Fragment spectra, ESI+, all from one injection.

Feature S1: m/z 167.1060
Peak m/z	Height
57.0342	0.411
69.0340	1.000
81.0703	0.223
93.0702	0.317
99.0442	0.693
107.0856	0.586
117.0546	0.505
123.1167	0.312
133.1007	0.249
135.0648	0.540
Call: Composition C10H15O2+; not identified further. It comes off at 3.0 min.
Peak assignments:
- 57.0342 C3H5O+
- 69.0340 C4H5O+ loss of C6H10O
- 81.0703 C6H9+ loss of C4H6O2
- 93.0702 C7H9+ loss of C3H6O2
- 99.0442 C5H7O2+ loss of C5H8
- 107.0856 C8H11+ loss of C2H4O2
- 123.1167 C9H15+ loss of CO2

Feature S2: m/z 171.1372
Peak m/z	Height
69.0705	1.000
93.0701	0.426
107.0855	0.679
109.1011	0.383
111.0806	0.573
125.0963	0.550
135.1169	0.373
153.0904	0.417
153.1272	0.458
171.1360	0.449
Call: Composition C10H19O2+; not identified further. It comes off at 3.1 min.
Peak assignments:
- 69.0705 C5H9+
- 93.0701 C7H9+ loss of C3H10O2
- 107.0855 C8H11+ loss of C2H8O2
- 109.1011 C8H13+ loss of C2H6O2
- 111.0806 C7H11O+ loss of C3H8O
- 125.0963 C8H13O+ loss of C2H6O
- 135.1169 C10H15+ loss of 2 H2O
- 153.1272 C10H17O+ loss of H2O
- 171.1360 precursor

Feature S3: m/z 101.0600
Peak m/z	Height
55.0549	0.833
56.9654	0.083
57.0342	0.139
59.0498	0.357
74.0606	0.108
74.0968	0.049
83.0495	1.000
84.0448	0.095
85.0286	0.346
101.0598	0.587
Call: C5H9O2+; most likely C5H8O2 as [M+H]+. No structure assigned. It comes off at 3.2 min.
Structure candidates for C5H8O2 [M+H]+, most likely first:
- Acetylacetone, CC(=O)CC(C)=O 0.35
- 4-Oxopentanal, CC(=O)CCC=O 0.10
- Glutaraldehyde, O=CCCCC=O 0.09
- not listed 0.46
Peak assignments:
- 55.0549 C4H7+ loss of CH2O2
- 57.0342 C3H5O+ loss of C2H4O
- 59.0498 C3H7O+ loss of C2H2O
- 83.0495 C5H7O+ loss of H2O
- 85.0286 C4H5O2+ loss of CH4
- 101.0598 precursor

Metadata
The study covers: Bacteria, Fungi
MS platform: Q Exactive Plus
Setting: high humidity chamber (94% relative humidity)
Material: building material coupon swab
Dataset: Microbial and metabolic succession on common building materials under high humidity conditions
